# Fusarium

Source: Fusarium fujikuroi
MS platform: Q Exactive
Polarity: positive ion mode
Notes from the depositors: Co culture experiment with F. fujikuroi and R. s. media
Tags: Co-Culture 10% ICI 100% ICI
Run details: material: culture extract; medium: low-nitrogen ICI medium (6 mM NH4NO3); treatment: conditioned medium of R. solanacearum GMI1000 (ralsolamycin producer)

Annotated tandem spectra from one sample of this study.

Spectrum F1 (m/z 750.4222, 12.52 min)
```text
607.5547,7%;
325.1790,14%;
307.1696,8% C21H23O2+;
281.1747,5% C16H25O4+;
210.1208,14%;
209.1173,100% C12H17O3+;
191.1070,13% C12H15O2+;
189.0913,32% C12H13O2+;
184.0737,14% C9H12O4+•;
175.1120,8% C12H15O+;
174.0999,6%;
173.0963,38% C12H13O+;
161.0959,17% C11H13O+;
136.0846,5%;
135.0807,53% C9H11O+;
119.0495,10% C8H7O+;
95.0862,5% C7H11+;
73.0658,8% C4H9O+
```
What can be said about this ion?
C43H60NO10+; most likely C43H56O10 as [M+NH4]+. No structure assigned. Likely class: Benzene and substituted derivatives.

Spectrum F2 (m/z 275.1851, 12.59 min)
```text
229.1427,4%;
165.0547,4%;
159.0654,6% C7H11O4+;
157.0501,3%;
105.0706,9% C8H9+;
101.0604,2%;
101.0240,16% C4H5O3+;
97.0657,4%;
95.0865,2%;
89.0606,2%;
87.0813,15% C5H11O+;
81.0707,2%;
73.0658,3%;
72.0899,7%;
71.0866,100% C5H11+;
59.0503,3%;
57.0710,2%
```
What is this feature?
C14H27O5+; most likely C14H26O5 as [M+H]+. No structure assigned.

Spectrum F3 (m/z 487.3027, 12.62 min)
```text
487.3030,100% C27H44NaO6+ precursor;
431.2758,3%;
415.2743,3%;
414.2697,23%;
413.2662,82% C24H38NaO4+ (C3H6O2 lost);
358.2744,2%;
293.2116,3%;
275.1991,4% C16H28NaO2+;
133.0865,2%;
115.0758,3%;
105.0706,3% C8H9+;
101.0605,2%;
100.1128,5%;
89.0606,4%;
73.0294,4% C3H5O2+
```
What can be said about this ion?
C27H44NaO6+; most likely C27H44O6 as [M+Na]+. No structure assigned. Likely class: Steroids and steroid derivatives.

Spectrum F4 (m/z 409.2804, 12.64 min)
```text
393.2580,13%;
392.2545,45% C21H34N3O4+ (NH3 lost);
375.2471,14%;
374.2438,49% C21H32N3O3+ (H2O + NH3 lost);
357.2773,6%;
309.1996,21%;
308.1971,100% C16H26N3O3+;
207.1133,4% C11H15N2O2+;
199.1695,9% C12H23O2+;
186.2222,4% C12H28N+;
135.1170,3%;
115.0757,4%;
105.0706,16% C8H9+;
101.0603,5% C5H9O2+;
100.1128,8% C6H14N+;
95.0860,5% C7H11+;
83.0863,4%;
57.0710,19%
```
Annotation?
Precursor ion composition C21H37N4O4+; no structure assigned.

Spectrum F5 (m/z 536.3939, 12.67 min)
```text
500.3731,31% C31H50NO4+ (2 H2O lost);
426.7986,18%;
397.2928,31%;
396.2897,100% C23H40O5+•;
368.2949,33%;
357.2788,96% C24H37O2+;
340.2715,22%;
339.2683,84%;
321.2577,65%;
295.2422,27%;
282.2790,44% C18H36NO+;
279.1950,23% C17H27O3+;
215.1797,20% C16H23+;
209.1174,27% C12H17O3+;
162.1125,74% C7H16NO3+;
135.0809,35% C9H11O+;
114.0555,25% C5H8NO2+;
87.0813,33% C5H11O+
```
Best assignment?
C31H54NO6+; most likely C31H53NO6 as [M+H]+. No structure assigned. Likely class: Steroids and steroid derivatives.

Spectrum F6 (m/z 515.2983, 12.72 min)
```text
515.2979,79% C28H44NaO7+ precursor;
454.2917,4%;
398.2745,26%;
397.2715,100% C24H38NaO3+;
332.2087,4%;
307.2020,4%;
243.1856,6%;
229.0806,4%;
165.0547,4%;
141.0161,19% C4H6NaO4+;
136.0842,6%;
135.0808,16% C9H11O+;
133.0862,5%;
121.0652,4% C8H9O+;
105.0709,4%;
100.1126,8%;
89.0605,8%;
59.0614,5%
```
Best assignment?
C28H44NaO7+; most likely C28H44O7 as [M+Na]+. No structure assigned.
Ranked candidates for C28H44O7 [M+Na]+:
CC(CCC(=O)O)C1CCC2C3C(O)CC4CC(OC(=O)CCC(=O)O)CCC4(C)C3CCC12C, p=0.18
CC(CCC(=O)O)C1CCC2C3CCC4CC(OC(=O)CCC(=O)O)CCC4(C)C3CC(O)C12C, p=0.10
not listed, p=0.72

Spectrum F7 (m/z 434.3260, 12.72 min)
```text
357.2985,30%;
356.2950,100% C24H38NO+ (C2H6O3 lost);
340.2718,16%;
339.2683,61% C24H35O+ (C2H9NO3 lost);
322.2600,11%;
321.2583,26% C24H33+;
271.2051,10% C19H27O+;
229.1589,8% C16H21O+;
215.1797,13% C16H23+;
201.1640,6% C15H21+;
169.0231,10%;
161.1322,7% C12H17+;
135.1173,8% C10H15+;
135.0809,21% C9H11O+;
107.0863,6% C8H11+;
100.0765,10%;
98.9850,14%;
89.0606,8%
```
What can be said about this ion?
The ion is C26H44NO4+.

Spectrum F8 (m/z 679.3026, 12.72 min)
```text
511.2226,3%;
493.2584,5%;
405.0563,3%;
326.1832,3%;
325.1801,15%;
229.0804,10%;
228.0871,7%;
227.0834,57% C12H16ClO2+;
210.1211,5%;
209.1176,39% C12H17O3+;
191.1071,3%;
173.0963,9% C12H13O+;
136.0844,8%;
135.0809,100% C9H11O+;
107.0498,3%
```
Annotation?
C39H48ClO8+; most likely C39H47ClO8 as [M+H]+. No structure assigned. Likely class: Benzene and substituted derivatives.
Ranked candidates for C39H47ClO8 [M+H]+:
CC(C)(c1ccc(OCC(O)CO)cc1)c1ccc(OCC(O)COc2ccc(C(C)(C)c3ccc(OCC(O)CCl)cc3)cc2)cc1 (in silico), p=0.22
not listed, p=0.78

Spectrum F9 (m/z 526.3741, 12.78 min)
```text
474.3297,10%;
473.3262,24% C29H45O5+ (2 H2O + NH3 lost);
468.3080,16% C26H44O7+•;
455.3145,10%;
413.3044,8% C27H41O3+;
355.2631,9%;
340.2731,5%;
339.2671,26%;
321.2581,18%;
246.1490,8% C15H20NO2+;
227.0833,8%;
218.1541,8% C14H20NO+;
135.0811,6% C9H11O+;
135.0212,11%;
134.0969,41%;
118.0583,6%;
117.0550,100% C5H9O3+;
115.0757,7% C6H11O2+
```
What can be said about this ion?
The ion is C29H52NO7+. Likely class: Steroids and steroid derivatives.

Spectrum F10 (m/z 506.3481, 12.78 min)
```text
429.3193,27%;
428.3161,84% C27H42NO3+ (C2H6O3 lost);
367.3206,54% C23H43O3+;
340.2717,17%;
339.2684,63% C24H35O+;
321.2576,36%;
313.1799,14%;
229.1592,10% C16H21O+;
215.1798,16% C16H23+;
173.0965,22% C12H13O+;
172.0971,14% C8H14NO3+;
136.0840,10%;
135.0809,95% C9H11O+;
130.1595,33% C8H20N+;
106.0739,9%;
105.0705,100% C8H9+;
90.0558,69% C3H8NO2+;
81.0707,9% C6H9+
```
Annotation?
C29H48NO6+; most likely C29H47NO6 as [M+H]+. No structure assigned. Likely class: Steroids and steroid derivatives.

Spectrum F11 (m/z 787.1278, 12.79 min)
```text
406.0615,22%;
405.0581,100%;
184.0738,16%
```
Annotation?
Unknown.

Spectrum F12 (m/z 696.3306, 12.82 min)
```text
512.2288,3%;
511.2247,9% C30H36ClO5+;
502.3518,3%;
494.2625,4%;
493.2588,16%;
484.3426,6% C30H46NO4+;
466.3322,6% C30H44NO3+;
337.2538,3%;
325.1798,19%;
229.0804,16%;
228.0867,9%;
227.0834,78% C12H16ClO2+;
210.1210,7%;
209.1175,61% C12H17O3+;
191.1069,3%;
173.0964,10% C12H13O+;
136.0843,8%;
135.0809,100% C9H11O+
```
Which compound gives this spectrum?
C39H51ClNO8+; most likely C39H47ClO8 as [M+NH4]+. No structure assigned. Likely class: Benzene and substituted derivatives.
Ranked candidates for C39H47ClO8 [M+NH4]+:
CC(C)(c1ccc(OCC(O)CO)cc1)c1ccc(OCC(O)COc2ccc(C(C)(C)c3ccc(OCC(O)CCl)cc3)cc2)cc1 (in silico), p=0.21
not listed, p=0.79

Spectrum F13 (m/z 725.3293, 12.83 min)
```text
725.3293,100% C36H45F3N8O3P+ precursor;
694.3549,7%;
623.3032,5%;
622.3011,11%;
536.2278,2%;
493.2383,2%;
435.2380,5%;
407.1701,4%;
364.2126,6%;
322.2117,11%;
314.1365,4%;
313.1309,9%;
231.1476,4%;
209.1303,12%;
185.1657,4%;
181.1342,4%;
135.0812,4%;
86.0973,4% C5H12N+
```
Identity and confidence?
C36H45F3N8O3P+ fits the precursor and fragments; [M+H]+ of C36H44F3N8O3P. Structure not assigned.

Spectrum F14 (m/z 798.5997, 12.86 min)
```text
658.5856,45%;
657.5821,100% C43H77O4+;
656.5695,25%;
123.1177,24% C9H15+;
121.1019,24% C9H13+;
117.0549,21% C5H9O3+;
109.1017,40% C8H13+;
107.0864,25% C8H11+;
97.1019,24% C7H13+;
95.0864,59% C7H11+;
93.0706,29% C7H9+;
85.1020,34% C6H13+;
83.0864,28% C6H11+;
81.0708,55% C6H9+;
71.0866,51% C5H11+;
69.0709,25% C5H9+;
67.0554,33% C5H7+;
57.0711,39%
```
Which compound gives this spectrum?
The ion is C45H85NO8P+. Likely class: Glycerophospholipids.

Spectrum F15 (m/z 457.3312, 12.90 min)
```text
457.3336,97% C29H45O4+ precursor;
440.3251,14%;
439.3215,41% C29H43O3+ (H2O lost);
393.3155,15% C28H41O+ (CH2O2 + H2O lost);
318.1482,13%;
241.1227,38% C16H17O2+;
240.1096,20%;
239.1066,100% C16H15O2+;
214.1306,21%;
213.1277,99% C15H17O+;
211.1120,34% C15H15O+;
185.1331,17% C14H17+;
184.0980,15%;
183.1167,11% C14H15+;
177.1639,12% C13H21+;
127.0761,18% C7H11O2+;
115.0757,12% C6H11O2+;
100.1129,18%
```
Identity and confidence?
C29H45O4+; most likely C29H44O4 as [M+H]+. No structure assigned.
Ranked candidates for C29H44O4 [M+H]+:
CC1C(O)CCC2(C)C1CCC1(C)C2C(=O)C=C2C3CC(C)(C(=O)O)CCC3(C)CCC21C, p=0.19
CC1(C(=O)O)CCC2(C)CCC3C(=CC(=O)C4C3(C)CCC3C(C)(C)C(O)CCC34C)C2C1, p=0.08
CC1CCCC2(C)CCC3(C)C(=CC(=O)C4C5(C)CCC(O)C(C)(C(=O)O)C5CCC43C)C12, p=0.05
CC12CCC(C(=O)O)CC1C1=CC(=O)C3C4(C)CCC(O)C(C)(C)C4CCC3(C)C1(C)CC2, p=0.04
CC1(C(=O)O)CCC2(C)CCC3(C)C(=CC(=O)C4C3CCC3C(C)(C)C(O)CCC43C)C2C1, p=0.04
not listed, p=0.60

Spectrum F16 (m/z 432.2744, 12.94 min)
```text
390.0664,4%;
282.1790,2%;
281.1750,13% C16H25O4+;
191.1075,2%;
175.1115,2%;
173.0963,4% C12H13O+;
136.0842,10%;
135.0809,100% C9H11O+;
133.0865,6%;
115.0759,2%;
107.0497,5% C7H7O+;
105.0707,3%;
98.9850,6%;
89.0606,13%
```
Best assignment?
C25H38NO5+; most likely C25H34O5 as [M+NH4]+. No structure assigned. Likely class: Benzene and substituted derivatives.

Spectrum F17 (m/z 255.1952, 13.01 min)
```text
183.1384,35% C11H19O2+ (C4H8O lost);
165.1275,34% C11H17O+ (C4H10O2 lost);
147.1171,6%;
141.0913,40% C8H13O2+;
137.1329,34% C10H17+;
127.0759,6% C7H11O2+;
123.1173,6% C9H15+;
112.0842,8%;
111.0809,100% C7H11O+;
109.1017,10% C8H13+;
99.0813,26% C6H11O+;
95.0863,8% C7H11+;
85.0656,13% C5H9O+;
83.0500,8% C5H7O+;
81.0707,7% C6H9+;
73.0658,5% C4H9O+;
71.0865,6% C5H11+;
60.0455,7%
```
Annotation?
The ion is C15H27O3+.

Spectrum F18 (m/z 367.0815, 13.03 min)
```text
367.0813,100% C20H15O7+ precursor;
341.0659,1% C18H13O7+ (C2H2 lost);
340.0896,2%;
339.0865,11% C19H15O6+ (CO lost);
338.0773,1%;
324.0628,1%;
115.0759,1%;
105.0705,2% C8H9+;
100.1128,1%
```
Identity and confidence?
Tentative composition C20H15O7+.

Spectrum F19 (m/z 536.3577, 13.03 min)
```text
357.2787,28% C24H37O2+;
299.3052,6%;
282.2794,22% C18H36NO+;
281.1749,21% C16H25O4+;
280.1990,19%;
279.1957,100% C17H27O3+;
263.1641,8% C16H23O3+;
210.1208,10%;
209.1176,82% C12H17O3+;
191.1070,16% C12H15O2+;
173.0964,11% C12H13O+;
161.0963,9% C11H13O+;
145.1226,11% C8H17O2+;
136.0844,8%;
135.0809,87% C9H11O+;
105.0706,6% C8H9+;
71.0866,9% C5H11+;
70.0662,14%
```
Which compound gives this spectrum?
The ion is C30H50NO7+. Likely class: Benzene and substituted derivatives.

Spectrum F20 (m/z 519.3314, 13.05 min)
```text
357.2785,12% C24H37O2+;
281.1747,9% C16H25O4+;
280.1989,10%;
279.1955,57% C17H27O3+;
210.1213,7%;
209.1175,55% C12H17O3+;
191.1070,12% C12H15O2+;
173.0963,14% C12H13O+;
145.1227,13% C8H17O2+;
136.0841,12%;
135.0809,100% C9H11O+;
133.0863,12%;
105.0705,18% C8H9+;
100.1127,6%;
90.0921,11%;
89.0605,22%;
73.0657,7% C4H9O+;
71.0865,13% C5H11+
```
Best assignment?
The ion is C30H47O7+. Another ion of the same compound would help confirm this.

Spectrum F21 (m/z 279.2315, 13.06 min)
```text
279.2317,18% C18H31O2+ precursor;
261.1847,13%;
219.1745,42% C15H23O+ (C3H8O lost);
211.0967,14%;
149.0236,21%;
135.1172,12% C10H15+;
135.0808,60% C9H11O+;
125.0602,24% C7H9O2+;
123.1173,20% C9H15+;
121.1017,12% C9H13+;
109.1017,27% C8H13+;
95.0863,65% C7H11+;
83.0500,100% C5H7O+;
81.0708,68% C6H9+;
71.0865,24% C5H11+;
69.0709,14% C5H9+;
67.0552,38% C5H7+;
57.0710,13% C4H9+
```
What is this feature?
The ion is C18H31O2+.

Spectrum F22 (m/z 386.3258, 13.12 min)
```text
386.3256,18% C22H44NO4+ precursor;
325.3290,11%;
324.3261,30% C21H42NO+ (CH2O3 lost);
308.2954,16% C20H38NO+ (C2H6O3 lost);
283.2823,11%;
282.2793,64% C18H36NO+;
133.0864,22%;
109.1018,11% C8H13+;
105.0704,10% C8H9+;
95.0862,13% C7H11+;
89.0605,44%;
88.0765,100% C4H10NO+;
86.0608,10% C4H8NO+;
83.0863,10% C6H11+;
81.0708,16% C6H9+;
69.0708,10% C5H9+;
67.0553,10% C5H7+;
60.0455,27% C2H6NO+
```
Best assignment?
The ion is C22H44NO4+.

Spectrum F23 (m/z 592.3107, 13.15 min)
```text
310.3105,14% C20H40NO+;
305.1536,18% C21H21O2+;
263.1642,7% C16H23O3+;
233.1171,21% C14H17O3+;
191.1072,31% C12H15O2+;
174.0998,9%;
173.0964,68% C12H13O+;
161.0959,8% C11H13O+;
160.0685,7%;
159.0654,100% C7H11O4+;
135.0808,22% C9H11O+;
117.0551,52% C5H9O3+;
115.0758,93% C6H11O2+;
90.0920,7%;
89.0608,15% C4H9O2+;
73.0658,21% C4H9O+;
73.0295,15% C3H5O2+;
57.0346,9% C3H5O+
```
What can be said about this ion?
C31H46NO10+; most likely C31H42O10 as [M+NH4]+. No structure assigned.

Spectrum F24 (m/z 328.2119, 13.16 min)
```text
312.0584,11%;
311.0554,63%;
164.1519,9%;
163.1483,55% C12H19+;
135.1173,29% C10H15+;
133.0867,9%;
121.1016,41% C9H13+;
109.1016,10% C8H13+;
108.0895,10%;
107.0862,92% C8H11+;
105.0706,13% C8H9+;
98.9850,61%;
95.0864,44% C7H11+;
93.0706,24% C7H9+;
89.0605,15%;
83.0863,13% C6H11+;
81.0708,100% C6H9+;
69.0710,13% C5H9+
```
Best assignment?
The ion is C17H30NO5+.

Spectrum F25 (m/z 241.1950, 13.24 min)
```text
241.1950,100% C18H25+ precursor;
225.1643,7% C17H21+ (CH4 lost);
213.1646,6% C16H21+ (C2H4 lost);
199.1487,13% C15H19+ (C3H6 lost);
185.1325,7% C14H17+ (C4H8 lost);
169.1008,9% C13H13+ (C5H12 lost);
161.1326,8% C12H17+ (C6H8 lost);
159.1170,10% C12H15+ (C6H10 lost);
157.1011,5% C12H13+ (C6H12 lost);
149.1324,6% C11H17+ (C7H8 lost);
147.1169,8% C11H15+ (C7H10 lost);
143.0858,7% C11H11+ (C7H14 lost);
109.1018,10% C8H13+;
105.0705,6% C8H9+;
97.9923,6%;
95.0864,12% C7H11+;
93.0708,6% C7H9+;
81.0709,9% C6H9+
```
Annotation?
The ion is C18H25+.

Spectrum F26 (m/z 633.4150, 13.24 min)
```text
317.2114,9% C20H29O3+;
300.2037,3%;
299.2006,18% C20H27O2+;
272.2090,20%;
271.2057,100% C19H27O+;
254.1992,5%;
253.1949,29% C19H25+;
243.2104,4% C18H27+;
243.1741,8% C17H23O+;
229.1586,4%;
227.1794,3%;
225.1637,6% C17H21+;
175.1119,7% C12H15O+;
147.0809,4%;
135.1171,3%;
109.1018,4%;
105.0705,5% C8H9+;
97.1018,3%
```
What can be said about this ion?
The ion is C40H57O6+.
Ranked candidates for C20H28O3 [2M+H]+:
C=C1C(=O)C23CCC4C(C)(C(=O)O)CCCC4(C)C2CCC1C3, p=0.07
C=C1C(=O)C23CCC1CC2C1(C)CCCC(C)(C(=O)O)C1CC3, p=0.04
not listed, p=0.89

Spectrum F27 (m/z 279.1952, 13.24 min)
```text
261.1850,15% C17H25O2+ (H2O lost);
220.1782,9%;
219.1743,42% C15H23O+ (C2H4O2 lost);
149.0236,20%;
137.1327,9% C10H17+;
135.0809,100% C9H11O+;
123.1172,16% C9H15+;
121.1018,8% C9H13+;
109.1018,26% C8H13+;
105.0706,12% C8H9+;
95.0864,46% C7H11+;
93.0709,7% C7H9+;
81.0708,47% C6H9+;
73.0659,12% C4H9O+;
71.0866,22% C5H11+;
69.0709,9% C5H9+;
67.0553,30% C5H7+;
57.0711,8%
```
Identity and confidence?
The ion is C17H27O3+.

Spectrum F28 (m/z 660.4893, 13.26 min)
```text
574.3483,6%;
355.2631,5% C24H35O2+;
247.1514,3%;
246.1490,8% C15H20NO2+;
218.1537,7% C14H20NO+;
177.1126,9% C8H17O4+;
135.1003,6%;
135.0808,3%;
134.1180,5%;
134.0971,25%;
133.0864,45% C6H13O3+;
117.0912,8% C6H13O2+;
89.0606,100% C4H9O2+;
87.0449,9% C4H7O2+;
85.1020,24% C6H13+;
73.0659,12% C4H9O+;
71.0865,26% C5H11+;
57.0709,15% C4H9+
```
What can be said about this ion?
The ion is C32H70NO12+. Likely class: Organooxygen compounds.

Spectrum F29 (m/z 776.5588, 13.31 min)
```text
392.2924,14% C20H43NO4P+;
385.2732,44%;
325.1793,20%;
209.1175,42% C12H17O3+;
184.0740,40% C5H15NO4P+;
173.0962,29% C12H13O+;
136.0842,12%;
135.0809,100% C9H11O+;
131.0858,14% C10H11+;
119.0859,15% C9H11+;
117.0550,32% C5H9O3+;
105.0703,15% C8H9+;
95.0864,24% C7H11+;
93.0708,19% C7H9+;
91.0552,19% C7H7+;
81.0709,26% C6H9+;
79.0551,15% C6H7+;
67.0552,19% C5H7+
```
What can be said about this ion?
The ion is C45H79NO7P+. Likely class: Glycerophospholipids.
